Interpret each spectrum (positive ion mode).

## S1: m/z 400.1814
mz = 191.055 y = 10 label = C7H11O6+
mz = 173.045 y = 52 label = C7H9O5+
mz = 169.049 y = 2
mz = 159.029 y = 7 label = C6H7O5+
mz = 155.034 y = 100 label = C7H7O4+
mz = 145.050 y = 6 label = C6H9O4+
mz = 143.070 y = 7 label = C7H11O3+
mz = 131.034 y = 19 label = C5H7O4+
mz = 129.055 y = 3
mz = 127.039 y = 9 label = C6H7O3+
mz = 125.060 y = 10 label = C7H9O2+
mz = 123.008 y = 3
mz = 117.055 y = 5 label = C5H9O3+
mz = 115.076 y = 6 label = C6H11O2+
mz = 113.024 y = 22 label = C5H5O3+
mz = 111.044 y = 16 label = C6H7O2+
mz = 99.045 y = 13 label = C5H7O2+
mz = 95.013 y = 4
mz = 87.045 y = 9 label = C4H7O2+
mz = 85.029 y = 22 label = C4H5O2+
mz = 83.050 y = 17 label = C5H7O+
What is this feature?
C15H30NO11+; most likely C15H26O11 as [M+NH4]+. No structure assigned. Class: Organooxygen compounds. (p = 0.94). It comes off at 148 s.

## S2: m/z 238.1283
mz = 220.133 y = 11
mz = 220.097 y = 4
mz = 206.118 y = 3
mz = 206.100 y = 4
mz = 192.101 y = 3
mz = 189.076 y = 6 label = C8H13O5+ (CH7NO lost)
mz = 188.107 y = 2
mz = 178.072 y = 3
mz = 171.065 y = 18 label = C8H11O4+ (CH9NO2 lost)
mz = 157.050 y = 11 label = C7H9O4+ (C2H11NO2 lost)
mz = 143.034 y = 2
mz = 141.055 y = 41 label = C7H9O3+ (C2H11NO3 lost)
mz = 139.039 y = 6 label = C7H7O3+ (C2H13NO3 lost)
mz = 127.039 y = 100 label = C6H7O3+
mz = 111.044 y = 6 label = C6H7O2+
mz = 97.029 y = 3
mz = 95.013 y = 5 label = C5H3O2+
mz = 91.055 y = 3
mz = 87.045 y = 9 label = C4H7O2+
mz = 85.029 y = 5 label = C4H5O2+
What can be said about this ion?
C9H20NO6+; most likely C9H16O6 as [M+NH4]+. No structure assigned. (p = 0.98). It comes off at 152 s.

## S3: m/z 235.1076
mz = 235.108 y = 100 label = precursor
mz = 217.133 y = 4
mz = 217.097 y = 76 label = C12H13N2O2+ (H2O lost)
mz = 211.941 y = 4
mz = 207.113 y = 4 label = C11H15N2O2+ (CO lost)
mz = 203.081 y = 9 label = C11H11N2O2+ (CH4O lost)
mz = 193.930 y = 5
mz = 191.118 y = 9 label = C11H15N2O+ (CO2 lost)
mz = 189.104 y = 5
mz = 189.067 y = 5 label = C10H9N2O2+ (C2H6O lost)
mz = 188.058 y = 5
mz = 175.087 y = 13 label = C10H11N2O+ (C2H4O2 lost)
mz = 158.060 y = 75 label = C10H8NO+ (C2H7NO2 lost)
mz = 157.076 y = 7 label = C10H9N2+ (C2H6O3 lost)
mz = 146.060 y = 16 label = C9H8NO+ (C3H7NO2 lost)
mz = 130.065 y = 11 label = C9H8N+
mz = 113.096 y = 5
mz = 113.060 y = 5 label = C6H9O2+
mz = 111.044 y = 3 label = C6H7O2+
mz = 99.044 y = 3 label = C5H7O2+
mz = 95.086 y = 15 label = C7H11+
mz = 93.070 y = 3 label = C7H9+
Best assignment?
Composition C12H15N2O3+; not identified further. (p = 1.00). It comes off at 153 s.

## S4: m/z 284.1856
mz = 284.186 y = 40 label = precursor
mz = 266.176 y = 3
mz = 266.142 y = 2
mz = 243.084 y = 4
mz = 239.149 y = 12
mz = 133.086 y = 7
mz = 122.097 y = 100 label = C8H12N+
mz = 103.039 y = 4
mz = 97.029 y = 2
mz = 89.060 y = 7
Best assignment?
Composition C15H26NO4+; not identified further. Class: Pyrrolizines. (p = 1.00). It comes off at 154 s.

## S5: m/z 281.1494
mz = 281.150 y = 100 label = precursor
mz = 264.125 y = 3
mz = 263.139 y = 22 label = C14H19N2O3+ (H2O lost)
mz = 263.103 y = 4
mz = 249.123 y = 3 label = C13H17N2O3+ (CH4O lost)
mz = 245.129 y = 24 label = C14H17N2O2+ (2 H2O lost)
mz = 240.021 y = 6
mz = 237.123 y = 2 label = C12H17N2O3+ (C2H4O lost)
mz = 221.132 y = 3
mz = 221.092 y = 3 label = C11H13N2O3+ (C3H8O lost)
mz = 219.150 y = 11 label = C13H19N2O+ (CH2O3 lost)
mz = 217.134 y = 2 label = C13H17N2O+ (CH2O2 + H2O lost)
mz = 193.097 y = 14 label = C10H13N2O2+ (C4H8O2 lost)
mz = 180.065 y = 4 label = C9H10NO3+
mz = 165.077 y = 9
mz = 152.023 y = 6
mz = 124.076 y = 3 label = C7H10NO+
mz = 123.080 y = 9 label = C8H11O+
mz = 122.071 y = 5
mz = 120.081 y = 2 label = C8H10N+
mz = 87.044 y = 3 label = C4H7O2+
mz = 81.045 y = 2 label = C4H5N2+
What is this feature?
Composition C14H21N2O4+; not identified further. (p = 1.00). It comes off at 154 s.

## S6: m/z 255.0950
mz = 255.096 y = 100 label = precursor
mz = 238.105 y = 5
mz = 237.160 y = 5
mz = 237.127 y = 11
mz = 223.108 y = 7
mz = 199.108 y = 4
mz = 196.096 y = 4
mz = 195.115 y = 4
mz = 194.079 y = 64 label = C8H13NNaO3+ (CH3NO2 lost)
mz = 191.105 y = 4
mz = 183.113 y = 4
mz = 177.090 y = 4
mz = 151.074 y = 5
mz = 150.089 y = 6 label = C7H13NNaO+
mz = 149.096 y = 4
mz = 135.081 y = 4 label = C9H11O+
mz = 124.076 y = 4 label = C7H10NO+
mz = 121.102 y = 4
mz = 111.081 y = 32 label = C7H11O+
mz = 93.071 y = 4 label = C7H9+
mz = 84.081 y = 4 label = C5H10N+
mz = 84.006 y = 32 label = CH3NNaO2+
Identity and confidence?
C9H16N2NaO5+; most likely C9H16N2O5 as [M+Na]+. No structure assigned. (p = 0.94). It comes off at 157 s.

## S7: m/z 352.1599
mz = 352.161 y = 52 label = precursor
mz = 335.122 y = 4
mz = 334.173 y = 4
mz = 334.132 y = 6
mz = 320.171 y = 11
mz = 306.155 y = 74 label = C13H24NO7+ (CH2O2 lost)
mz = 262.129 y = 19 label = C11H20NO6+ (C3H6O3 lost)
mz = 234.134 y = 14 label = C10H20NO5+
mz = 218.139 y = 4
mz = 218.102 y = 100 label = C9H16NO5+
mz = 190.108 y = 74 label = C8H16NO4+
mz = 174.113 y = 10 label = C8H16NO3+
mz = 172.097 y = 7 label = C8H14NO3+
mz = 160.097 y = 6 label = C7H14NO3+
mz = 146.081 y = 7 label = C6H12NO3+
mz = 130.087 y = 15 label = C6H12NO2+
mz = 128.071 y = 24 label = C6H10NO2+
mz = 117.055 y = 55 label = C5H9O3+
mz = 100.076 y = 13 label = C5H10NO+
mz = 98.061 y = 4 label = C5H8NO+
mz = 87.045 y = 5 label = C4H7O2+
mz = 86.061 y = 4
What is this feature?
Composition C14H26NO9+; not identified further. Class: Carboxylic acids and derivatives. (p = 1.00). It comes off at 163 s.

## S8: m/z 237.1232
mz = 237.124 y = 100 label = precursor
mz = 220.096 y = 6 label = C12H14NO3+ (NH3 lost)
mz = 219.150 y = 11
mz = 219.115 y = 20
mz = 219.078 y = 4
mz = 219.059 y = 7
mz = 205.097 y = 45 label = C11H13N2O2+ (CH4O lost)
mz = 192.101 y = 3
mz = 191.120 y = 6
mz = 178.086 y = 4 label = C10H12NO2+ (C2H5NO lost)
mz = 177.103 y = 9 label = C10H13N2O+ (C2H4O2 lost)
mz = 177.090 y = 3 label = C11H13O2+ (CH4N2O lost)
mz = 163.111 y = 2 label = C11H15O+ (CH2N2O2 lost)
mz = 163.087 y = 3 label = C9H11N2O+ (C3H6O2 lost)
mz = 149.096 y = 5 label = C10H13O+ (C2H4N2O2 lost)
mz = 135.081 y = 2 label = C9H11O+
mz = 123.080 y = 3 label = C8H11O+
mz = 121.065 y = 2 label = C8H9O+
mz = 120.081 y = 3 label = C8H10N+
mz = 107.086 y = 3 label = C8H11+
mz = 93.070 y = 3 label = C7H9+
mz = 87.045 y = 3 label = C4H7O2+
Best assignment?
Composition C12H17N2O3+; not identified further. (p = 0.99). It comes off at 163 s.

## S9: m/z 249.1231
mz = 249.124 y = 100 label = precursor
mz = 232.097 y = 8 label = C13H14NO3+ (NH3 lost)
mz = 231.151 y = 2
mz = 231.138 y = 2
mz = 231.113 y = 47 label = C13H15N2O2+ (H2O lost)
mz = 231.076 y = 3
mz = 217.098 y = 4 label = C12H13N2O2+ (CH4O lost)
mz = 214.086 y = 3 label = C13H12NO2+ (H2O + NH3 lost)
mz = 204.101 y = 2
mz = 203.143 y = 2
mz = 203.118 y = 7 label = C12H15N2O+ (CH2O2 lost)
mz = 189.103 y = 5
mz = 188.093 y = 2
mz = 188.071 y = 2
mz = 172.076 y = 5 label = C11H10NO+ (C2H7NO2 lost)
mz = 171.057 y = 2
mz = 160.076 y = 4 label = C10H10NO+ (C3H7NO2 lost)
mz = 158.097 y = 3 label = C11H12N+ (C2H5NO3 lost)
mz = 144.081 y = 3 label = C10H10N+
mz = 107.086 y = 2
mz = 85.029 y = 2
mz = 83.050 y = 2
Best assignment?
Composition C13H17N2O3+; not identified further. (p = 1.00). It comes off at 167 s.

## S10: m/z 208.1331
mz = 208.133 y = 100 label = precursor
mz = 190.122 y = 14 label = C12H16NO+ (H2O lost)
mz = 190.086 y = 5
mz = 176.107 y = 8 label = C11H14NO+ (CH4O lost)
mz = 162.128 y = 6 label = C11H16N+ (CH2O2 lost)
mz = 162.091 y = 2 label = C10H12NO+ (C2H6O lost)
mz = 148.112 y = 6 label = C10H14N+ (C2H4O2 lost)
mz = 148.075 y = 3 label = C9H10NO+ (C3H8O lost)
mz = 143.997 y = 9
mz = 138.055 y = 4 label = C7H8NO2+ (C5H10 lost)
mz = 134.096 y = 7 label = C9H12N+ (C3H6O2 lost)
mz = 125.986 y = 5
mz = 124.039 y = 5 label = C6H6NO2+ (C6H12 lost)
mz = 120.981 y = 3
mz = 120.081 y = 2 label = C8H10N+ (C4H8O2 lost)
mz = 116.107 y = 3 label = C6H14NO+ (C6H4O lost)
mz = 116.071 y = 4 label = C5H10NO2+ (C7H8 lost)
mz = 108.081 y = 3 label = C7H10N+
mz = 102.971 y = 6
mz = 100.113 y = 4 label = C6H14N+
mz = 91.055 y = 33 label = C7H7+
mz = 84.960 y = 25
What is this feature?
Composition C12H18NO2+; not identified further. (p = 0.99). It comes off at 170 s.

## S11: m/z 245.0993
mz = 245.099 y = 100 label = precursor
mz = 227.125 y = 10
mz = 213.109 y = 3
mz = 195.099 y = 31
mz = 187.094 y = 3
mz = 183.099 y = 4 label = C8H16NaO3+ (CH2O3 lost)
mz = 165.088 y = 82 label = C8H14NaO2+ (CH4O4 lost)
mz = 151.073 y = 44 label = C7H12NaO2+ (C2H6O4 lost)
Best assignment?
C9H18NaO6+; most likely C9H18O6 as [M+Na]+. No structure assigned. Class: Carboxylic acids and derivatives. Another ion of the same compound would help confirm this. (p = 0.92). It comes off at 176 s.

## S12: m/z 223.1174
mz = 205.099 y = 3
mz = 191.118 y = 3
mz = 163.096 y = 3
mz = 151.097 y = 10 label = C6H15O4+ (C3H4O2 lost)
mz = 133.086 y = 4
mz = 131.090 y = 3
mz = 130.086 y = 4
mz = 121.086 y = 2
mz = 117.055 y = 25 label = C5H9O3+
mz = 103.076 y = 100 label = C5H11O2+
mz = 103.039 y = 33 label = C4H7O3+
mz = 92.058 y = 11
mz = 91.055 y = 11 label = C7H7+
mz = 89.060 y = 16 label = C4H9O2+
mz = 87.045 y = 12 label = C4H7O2+
Best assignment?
C9H19O6+; most likely C9H18O6 as [M+H]+. No structure assigned. Class: Carboxylic acids and derivatives. (p = 0.96). It comes off at 176 s.

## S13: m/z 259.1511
mz = 227.125 y = 13 label = C8H15N6O2+ (CH4O lost)
mz = 195.099 y = 49 label = C7H11N6O+ (C2H8O2 lost)
mz = 165.088 y = 100 label = C6H9N6+ (C3H10O3 lost)
mz = 151.072 y = 22
What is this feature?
C9H19N6O3+; most likely C9H18N6O3 as [M+H]+. No structure assigned. Class: Triazines. (p = 0.97). It comes off at 177 s.
Chance of each structure for C9H18N6O3 [M+H]+: COCNc1nc(NCOC)nc(NCOC)n1 0.45 | COCNc1nc(N)nc(N(COC)COC)n1 0.24 | none of these 0.31

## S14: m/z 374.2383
mz = 357.212 y = 42 label = C15H33O9+ (NH3 lost)
mz = 339.142 y = 2
mz = 339.107 y = 3
mz = 321.132 y = 3
mz = 313.186 y = 3
mz = 269.159 y = 4
mz = 251.149 y = 5
mz = 207.123 y = 9
mz = 195.123 y = 10 label = C8H19O5+
mz = 189.112 y = 2
mz = 177.112 y = 7 label = C8H17O4+
mz = 163.097 y = 7 label = C7H15O4+
mz = 151.097 y = 7 label = C6H15O4+
mz = 145.086 y = 34 label = C7H13O3+
mz = 133.086 y = 56
mz = 107.071 y = 4
mz = 103.039 y = 5 label = C4H7O3+
mz = 101.060 y = 41 label = C5H9O2+
mz = 99.045 y = 5 label = C5H7O2+
mz = 89.060 y = 100 label = C4H9O2+
mz = 87.045 y = 14 label = C4H7O2+
mz = 83.050 y = 4
What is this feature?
C15H36NO9+; most likely C15H32O9 as [M+NH4]+. No structure assigned. Class: Glycerolipids. (p = 0.98). It comes off at 179 s.
Chance of each structure for C15H32O9 [M+NH4]+: 1,3-bis[2-[2-(2-hydroxyethoxy)ethoxy]ethoxy]propan-2-ol, OCCOCCOCCOCC(O)COCCOCCOCCO 0.10 | OCCOCCOCCOCCOCC(O)COCCOCCO (in silico) 0.05 | none of these 0.85

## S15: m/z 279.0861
mz = 279.086 y = 100 label = precursor
mz = 261.123 y = 7
mz = 261.076 y = 24 label = C14H13O5+ (H2O lost)
mz = 247.108 y = 3
mz = 233.080 y = 7 label = C13H13O4+ (CH2O2 lost)
mz = 221.044 y = 34 label = C11H9O5+ (C3H6O lost)
mz = 219.111 y = 3
mz = 219.065 y = 70 label = C12H11O4+ (C2H4O2 lost)
mz = 195.065 y = 5 label = C10H11O4+ (C4H4O2 lost)
mz = 193.049 y = 6 label = C10H9O4+ (C4H6O2 lost)
mz = 191.070 y = 22 label = C11H11O3+ (C3H4O3 lost)
mz = 181.086 y = 3
mz = 179.034 y = 3 label = C9H7O4+
mz = 177.055 y = 3 label = C10H9O3+
mz = 169.050 y = 2
mz = 167.070 y = 2
mz = 165.054 y = 2
mz = 163.075 y = 8 label = C10H11O2+
mz = 151.039 y = 4 label = C8H7O3+
mz = 149.060 y = 7 label = C9H9O2+
mz = 139.075 y = 3 label = C8H11O2+
mz = 111.044 y = 51 label = C6H7O2+
What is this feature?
Composition C14H15O6+; not identified further. (p = 1.00). It comes off at 182 s.

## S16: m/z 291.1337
mz = 291.135 y = 100 label = precursor
mz = 274.105 y = 3
mz = 273.159 y = 4
mz = 273.126 y = 27
mz = 273.088 y = 3
mz = 259.108 y = 24 label = C14H15N2O3+ (CH4O lost)
mz = 256.096 y = 2 label = C15H14NO3+ (H2O + NH3 lost)
mz = 255.111 y = 2
mz = 248.103 y = 4
mz = 247.144 y = 2 label = C14H19N2O2+ (CO2 lost)
mz = 245.130 y = 8
mz = 241.096 y = 2
mz = 231.113 y = 40 label = C13H15N2O2+ (C2H4O2 lost)
mz = 231.076 y = 2 label = C12H11N2O3+ (C3H8O lost)
mz = 229.134 y = 3 label = C14H17N2O+ (CH2O3 lost)
mz = 228.102 y = 3 label = C14H14NO2+ (CH5NO2 lost)
mz = 203.082 y = 3 label = C11H11N2O2+ (C4H8O2 lost)
mz = 181.083 y = 5
mz = 163.073 y = 3
mz = 151.074 y = 2
mz = 107.086 y = 2 label = C8H11+
mz = 99.044 y = 2 label = C5H7O2+
What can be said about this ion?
Composition C15H19N2O4+; not identified further. (p = 1.00). It comes off at 188 s.

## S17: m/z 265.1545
mz = 265.155 y = 100 label = precursor
mz = 248.127 y = 2
mz = 248.089 y = 1
mz = 247.144 y = 61 label = C14H19N2O2+ (H2O lost)
mz = 247.108 y = 7
mz = 233.128 y = 3 label = C13H17N2O2+ (CH4O lost)
mz = 233.092 y = 6
mz = 229.136 y = 4
mz = 220.098 y = 3
mz = 219.150 y = 19 label = C13H19N2O+ (CH2O2 lost)
mz = 219.113 y = 2
mz = 205.099 y = 2
mz = 189.103 y = 1
mz = 177.103 y = 2
mz = 161.096 y = 1
mz = 160.075 y = 2
mz = 159.116 y = 1
mz = 145.101 y = 1
mz = 120.081 y = 3 label = C8H10N+
mz = 107.086 y = 1
Identity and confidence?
Composition C14H21N2O3+; not identified further. (p = 1.00). It comes off at 190 s.

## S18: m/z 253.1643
mz = 209.139 y = 2
mz = 177.112 y = 4
mz = 147.101 y = 15 label = C7H15O3+
mz = 133.086 y = 33
mz = 103.076 y = 100 label = C5H11O2+
mz = 89.060 y = 72 label = C4H9O2+
Best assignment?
Composition C11H25O6+; not identified further. Class: Organooxygen compounds. (p = 1.00). It comes off at 191 s.

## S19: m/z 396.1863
mz = 396.187 y = 85 label = precursor
mz = 379.139 y = 5
mz = 378.161 y = 3
mz = 361.128 y = 4
mz = 350.181 y = 100 label = C15H28NO8+ (CH2O2 lost)
mz = 306.154 y = 7 label = C13H24NO7+ (C3H6O3 lost)
mz = 262.128 y = 62 label = C11H20NO6+
mz = 234.133 y = 61 label = C10H20NO5+
mz = 218.134 y = 10
mz = 218.102 y = 84 label = C9H16NO5+
mz = 216.123 y = 4 label = C10H18NO4+
mz = 190.107 y = 62 label = C8H16NO4+
mz = 174.113 y = 16 label = C8H16NO3+
mz = 172.097 y = 5 label = C8H14NO3+
mz = 146.079 y = 4
mz = 130.084 y = 4
mz = 128.068 y = 39
mz = 117.062 y = 8
mz = 117.053 y = 54
mz = 102.089 y = 6
mz = 100.081 y = 4
mz = 100.074 y = 19
Identity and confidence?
C16H30NO10+; most likely C16H29NO10 as [M+H]+. No structure assigned. Class: Carboxylic acids and derivatives. (p = 0.92). It comes off at 191 s.

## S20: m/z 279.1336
mz = 279.134 y = 91 label = precursor
mz = 261.159 y = 14
mz = 261.123 y = 19 label = C14H17N2O3+ (H2O lost)
mz = 261.074 y = 7
mz = 247.145 y = 4
mz = 247.108 y = 70 label = C13H15N2O3+ (CH4O lost)
mz = 235.145 y = 5 label = C13H19N2O2+ (CO2 lost)
mz = 233.128 y = 5 label = C13H17N2O2+ (CH2O2 lost)
mz = 229.134 y = 14
mz = 221.044 y = 7
mz = 219.116 y = 6
mz = 219.065 y = 18 label = C12H11O4+ (C2H8N2 lost)
mz = 203.118 y = 28 label = C12H15N2O+ (C2H4O3 lost)
mz = 191.068 y = 5
mz = 188.094 y = 6
mz = 175.123 y = 5 label = C11H15N2+
mz = 163.075 y = 4
mz = 147.092 y = 100 label = C9H11N2+
mz = 146.084 y = 5
mz = 111.044 y = 15 label = C6H7O2+
mz = 97.029 y = 4
mz = 85.029 y = 4 label = C4H5O2+
What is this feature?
C14H19N2O4+; most likely C14H18N2O4 as [M+H]+. No structure assigned. (p = 0.77). It comes off at 194 s.
Chance of each structure for C14H18N2O4 [M+H]+: alpha-ribazole, Cc1cc2ncn(C3OC(CO)C(O)C3O)c2cc1C 0.26 | none of these 0.74

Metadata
Source given for the study: environmental samples
Mass spectrometer: Q Exactive
Preparation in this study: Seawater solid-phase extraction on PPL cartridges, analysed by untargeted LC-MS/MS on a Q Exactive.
Material: coastal sea water DOM
Extract: PPL solid-phase extraction
Dataset: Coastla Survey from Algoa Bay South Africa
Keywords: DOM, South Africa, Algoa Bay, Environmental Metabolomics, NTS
